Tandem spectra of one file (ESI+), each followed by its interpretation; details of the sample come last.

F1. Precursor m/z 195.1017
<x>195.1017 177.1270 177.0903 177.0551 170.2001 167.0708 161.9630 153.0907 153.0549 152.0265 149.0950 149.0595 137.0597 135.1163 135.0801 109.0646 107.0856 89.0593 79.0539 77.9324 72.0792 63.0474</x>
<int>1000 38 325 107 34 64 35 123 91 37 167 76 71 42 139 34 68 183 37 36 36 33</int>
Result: C11H15O3+; most likely C11H14O3 as [M+H]+. No structure assigned. (p = 0.94). RT 0.3 min.
Peak assignments: m/z 79.0539 C6H7+; m/z 107.0856 C8H11+ (C3H4O3 lost); m/z 109.0646 C7H9O+ (C4H6O2 lost); m/z 135.0801 C9H11O+ (C2H4O2 lost); m/z 137.0597 C8H9O2+ (C3H6O lost); m/z 149.0595 C9H9O2+ (C2H6O lost); m/z 149.0950 C10H13O+ (CH2O2 lost); m/z 153.0549 C8H9O3+ (C3H6 lost); m/z 153.0907 C9H13O2+ (C2H2O lost); m/z 177.0903 C11H13O2+ (H2O lost); m/z 195.1017 C11H15O3+ precursor

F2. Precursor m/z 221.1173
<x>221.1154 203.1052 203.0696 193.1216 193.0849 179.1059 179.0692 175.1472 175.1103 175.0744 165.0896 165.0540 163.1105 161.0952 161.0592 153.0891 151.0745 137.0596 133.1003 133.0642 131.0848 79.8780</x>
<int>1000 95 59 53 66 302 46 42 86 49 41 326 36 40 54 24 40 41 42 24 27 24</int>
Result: The ion is C13H17O3+. (p = 1.00). RT 0.3 min.
Peak assignments: m/z 131.0848 C10H11+ (C3H6O3 lost); m/z 133.0642 C9H9O+ (C4H8O2 lost); m/z 133.1003 C10H13+ (C3H4O3 lost); m/z 137.0596 C8H9O2+ (C5H8O lost); m/z 151.0745 C9H11O2+ (C4H6O lost); m/z 161.0592 C10H9O2+ (C3H8O lost); m/z 161.0952 C11H13O+ (C2H4O2 lost); m/z 163.1105 C11H15O+ (C2H2O2 lost); m/z 165.0540 C9H9O3+ (C4H8 lost); m/z 165.0896 C10H13O2+ (C3H4O lost); m/z 175.0744 C11H11O2+ (C2H6O lost); m/z 175.1103 C12H15O+ (CH2O2 lost); m/z 179.0692 C10H11O3+ (C3H6 lost); m/z 179.1059 C11H15O2+ (C2H2O lost); m/z 193.0849 C11H13O3+ (C2H4 lost); m/z 193.1216 C12H17O2+ (CO lost); m/z 203.1052 C13H15O2+ (H2O lost); m/z 221.1154 C13H17O3+ precursor

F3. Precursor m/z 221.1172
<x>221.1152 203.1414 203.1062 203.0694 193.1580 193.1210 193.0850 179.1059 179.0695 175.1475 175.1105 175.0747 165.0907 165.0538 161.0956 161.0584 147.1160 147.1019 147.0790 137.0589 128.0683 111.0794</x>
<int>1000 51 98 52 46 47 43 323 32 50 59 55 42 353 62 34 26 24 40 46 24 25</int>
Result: The ion is C13H17O3+. (p = 1.00). RT 0.2 min.
Peak assignments: m/z 111.0794 C7H11O+; m/z 137.0589 C8H9O2+ (C5H8O lost); m/z 147.0790 C10H11O+ (C3H6O2 lost); m/z 147.1160 C11H15+ (C2H2O3 lost); m/z 161.0584 C10H9O2+ (C3H8O lost); m/z 161.0956 C11H13O+ (C2H4O2 lost); m/z 165.0538 C9H9O3+ (C4H8 lost); m/z 165.0907 C10H13O2+ (C3H4O lost); m/z 175.0747 C11H11O2+ (C2H6O lost); m/z 175.1105 C12H15O+ (CH2O2 lost); m/z 179.0695 C10H11O3+ (C3H6 lost); m/z 179.1059 C11H15O2+ (C2H2O lost); m/z 193.0850 C11H13O3+ (C2H4 lost); m/z 193.1210 C12H17O2+ (CO lost); m/z 203.1062 C13H15O2+ (H2O lost); m/z 221.1152 C13H17O3+ precursor

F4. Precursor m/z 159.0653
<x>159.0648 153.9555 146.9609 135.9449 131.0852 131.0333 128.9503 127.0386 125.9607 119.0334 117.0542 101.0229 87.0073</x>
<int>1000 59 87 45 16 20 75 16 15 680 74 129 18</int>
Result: The ion is C7H11O4+. Possibly formed in the source. (p = 0.91). RT 1.0 min.
Peak assignments: m/z 101.0229 C4H5O3+ (C3H6O lost); m/z 117.0542 C5H9O3+ (C2H2O lost); m/z 119.0334 C4H7O4+ (C3H4 lost); m/z 159.0648 C7H11O4+ precursor

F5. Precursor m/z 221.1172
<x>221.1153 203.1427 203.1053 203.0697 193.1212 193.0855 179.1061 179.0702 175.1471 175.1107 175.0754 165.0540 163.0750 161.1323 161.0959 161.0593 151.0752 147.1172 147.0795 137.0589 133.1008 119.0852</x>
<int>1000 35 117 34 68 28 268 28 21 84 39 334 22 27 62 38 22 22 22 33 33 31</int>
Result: The ion is C13H17O3+. (p = 1.00). RT 0.8 min.
Peak assignments: m/z 119.0852 C9H11+; m/z 133.1008 C10H13+ (C3H4O3 lost); m/z 137.0589 C8H9O2+ (C5H8O lost); m/z 147.0795 C10H11O+ (C3H6O2 lost); m/z 147.1172 C11H15+ (C2H2O3 lost); m/z 151.0752 C9H11O2+ (C4H6O lost); m/z 161.0593 C10H9O2+ (C3H8O lost); m/z 161.0959 C11H13O+ (C2H4O2 lost); m/z 163.0750 C10H11O2+ (C3H6O lost); m/z 165.0540 C9H9O3+ (C4H8 lost); m/z 175.0754 C11H11O2+ (C2H6O lost); m/z 175.1107 C12H15O+ (CH2O2 lost); m/z 179.0702 C10H11O3+ (C3H6 lost); m/z 179.1061 C11H15O2+ (C2H2O lost); m/z 193.0855 C11H13O3+ (C2H4 lost); m/z 193.1212 C12H17O2+ (CO lost); m/z 203.1053 C13H15O2+ (H2O lost); m/z 221.1153 C13H17O3+ precursor

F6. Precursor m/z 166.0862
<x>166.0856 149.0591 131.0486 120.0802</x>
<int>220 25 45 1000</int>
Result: C9H12NO2+; most likely C9H11NO2 as [M+H]+. No structure assigned. (p = 1.00). RT 1.3 min.
Peak assignments: m/z 120.0802 C8H10N+ (CH2O2 lost); m/z 131.0486 C9H7O+ (H2O + NH3 lost); m/z 166.0856 C9H12NO2+ precursor
Possible structures (probability): Cinnamic acid, O=C(O)C=Cc1ccccc1 as [M+NH4]+: 0.18; Phenylalanine, NC(Cc1ccccc1)C(=O)O as [M+H]+: 0.07; other: 0.75

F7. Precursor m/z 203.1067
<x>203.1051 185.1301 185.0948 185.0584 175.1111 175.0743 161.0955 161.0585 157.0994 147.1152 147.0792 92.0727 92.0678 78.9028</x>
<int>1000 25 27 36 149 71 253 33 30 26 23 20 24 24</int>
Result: The ion is C13H15O2+. (p = 1.00). RT 0.1 min.
Peak assignments: m/z 147.0792 C10H11O+ (C3H4O lost); m/z 147.1152 C11H15+ (C2O2 lost); m/z 161.0585 C10H9O2+ (C3H6 lost); m/z 161.0955 C11H13O+ (C2H2O lost); m/z 175.0743 C11H11O2+ (C2H4 lost); m/z 175.1111 C12H15O+ (CO lost); m/z 185.0948 C13H13O+ (H2O lost); m/z 203.1051 C13H15O2+ precursor

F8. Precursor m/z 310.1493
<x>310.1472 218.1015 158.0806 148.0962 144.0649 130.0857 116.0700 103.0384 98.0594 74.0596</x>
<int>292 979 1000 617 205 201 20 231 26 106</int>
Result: The ion is C12H24NO8+. (p = 0.97). RT 0.9 min.
Peak assignments: m/z 74.0596 C3H8NO+; m/z 103.0384 C4H7O3+; m/z 130.0857 C6H12NO2+; m/z 144.0649 C6H10NO3+; m/z 148.0962 C6H14NO3+; m/z 158.0806 C7H12NO3+; m/z 218.1015 C9H16NO5+ (C3H8O3 lost); m/z 310.1472 C12H24NO8+ precursor

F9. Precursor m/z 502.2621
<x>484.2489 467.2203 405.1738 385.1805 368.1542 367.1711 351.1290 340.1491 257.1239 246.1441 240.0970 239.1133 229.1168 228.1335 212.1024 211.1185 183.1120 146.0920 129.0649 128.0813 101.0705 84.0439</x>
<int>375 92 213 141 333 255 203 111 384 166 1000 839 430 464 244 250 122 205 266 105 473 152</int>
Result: C20H36N7O8+; most likely C20H35N7O8 as [M+H]+. No structure assigned. Likely class: Polypeptides. (p = 0.93). RT 1.1 min.
Peak assignments: m/z 84.0439 C4H6NO+; m/z 101.0705 C4H9N2O+; m/z 128.0813 C5H10N3O+; m/z 129.0649 C5H9N2O2+; m/z 146.0920 C5H12N3O2+; m/z 183.1120 C9H15N2O2+; m/z 211.1185 C9H15N4O2+; m/z 212.1024 C9H14N3O3+; m/z 228.1335 C10H18N3O3+; m/z 229.1168 C10H17N2O4+; m/z 239.1133 C10H15N4O3+; m/z 240.0970 C10H14N3O4+; m/z 246.1441 C10H20N3O4+; m/z 257.1239 C10H17N4O4+; m/z 340.1491 C15H22N3O6+; m/z 367.1711 C15H23N6O5+; m/z 368.1542 C15H22N5O6+; m/z 385.1805 C15H25N6O6+; m/z 405.1738 C17H23N7O5+•; m/z 484.2489 C20H34N7O7+ (H2O lost)
Possible structures for C20H35N7O8 [M+H]+ (probability): CC(C)C(NC(=O)C(CCC(N)=O)NC(=O)C(CCC(N)=O)NC(=O)C(N)CCC(N)=O)C(=O)O (in silico): 0.17; other: 0.83

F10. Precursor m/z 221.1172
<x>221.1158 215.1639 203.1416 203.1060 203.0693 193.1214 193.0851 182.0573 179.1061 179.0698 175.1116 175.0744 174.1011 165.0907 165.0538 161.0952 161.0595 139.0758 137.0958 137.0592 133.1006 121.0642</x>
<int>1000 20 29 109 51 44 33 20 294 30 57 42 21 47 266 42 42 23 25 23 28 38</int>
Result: The ion is C13H17O3+. (p = 1.00). RT 0.0 min.
Peak assignments: m/z 121.0642 C8H9O+; m/z 133.1006 C10H13+ (C3H4O3 lost); m/z 137.0592 C8H9O2+ (C5H8O lost); m/z 137.0958 C9H13O+ (C4H4O2 lost); m/z 161.0595 C10H9O2+ (C3H8O lost); m/z 161.0952 C11H13O+ (C2H4O2 lost); m/z 165.0538 C9H9O3+ (C4H8 lost); m/z 165.0907 C10H13O2+ (C3H4O lost); m/z 175.0744 C11H11O2+ (C2H6O lost); m/z 175.1116 C12H15O+ (CH2O2 lost); m/z 179.0698 C10H11O3+ (C3H6 lost); m/z 179.1061 C11H15O2+ (C2H2O lost); m/z 193.0851 C11H13O3+ (C2H4 lost); m/z 193.1214 C12H17O2+ (CO lost); m/z 203.1060 C13H15O2+ (H2O lost); m/z 221.1158 C13H17O3+ precursor

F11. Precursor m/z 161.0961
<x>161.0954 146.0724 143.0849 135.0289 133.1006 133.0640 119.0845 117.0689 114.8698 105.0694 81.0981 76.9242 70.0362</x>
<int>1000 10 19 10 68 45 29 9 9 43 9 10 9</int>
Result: The ion is C11H13O+. (p = 1.00). RT 0.2 min.
Peak assignments: m/z 105.0694 C8H9+ (C3H4O lost); m/z 117.0689 C9H9+ (C2H4O lost); m/z 119.0845 C9H11+ (C2H2O lost); m/z 133.0640 C9H9O+ (C2H4 lost); m/z 133.1006 C10H13+ (CO lost); m/z 143.0849 C11H11+ (H2O lost); m/z 146.0724 C10H10O+•; m/z 161.0954 C11H13O+ precursor

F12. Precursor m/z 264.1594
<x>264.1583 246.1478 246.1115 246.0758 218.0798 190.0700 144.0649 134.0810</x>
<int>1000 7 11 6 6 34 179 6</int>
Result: The ion is C15H22NO3+. (p = 0.94). RT 1.1 min.
Peak assignments: m/z 144.0649 C6H10NO3+; m/z 246.1478 C15H20NO2+ (H2O lost); m/z 264.1583 C15H22NO3+ precursor

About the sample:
Source given for the study: environmental samples
Acquired on: LTQ Orbitrap Elite
Material: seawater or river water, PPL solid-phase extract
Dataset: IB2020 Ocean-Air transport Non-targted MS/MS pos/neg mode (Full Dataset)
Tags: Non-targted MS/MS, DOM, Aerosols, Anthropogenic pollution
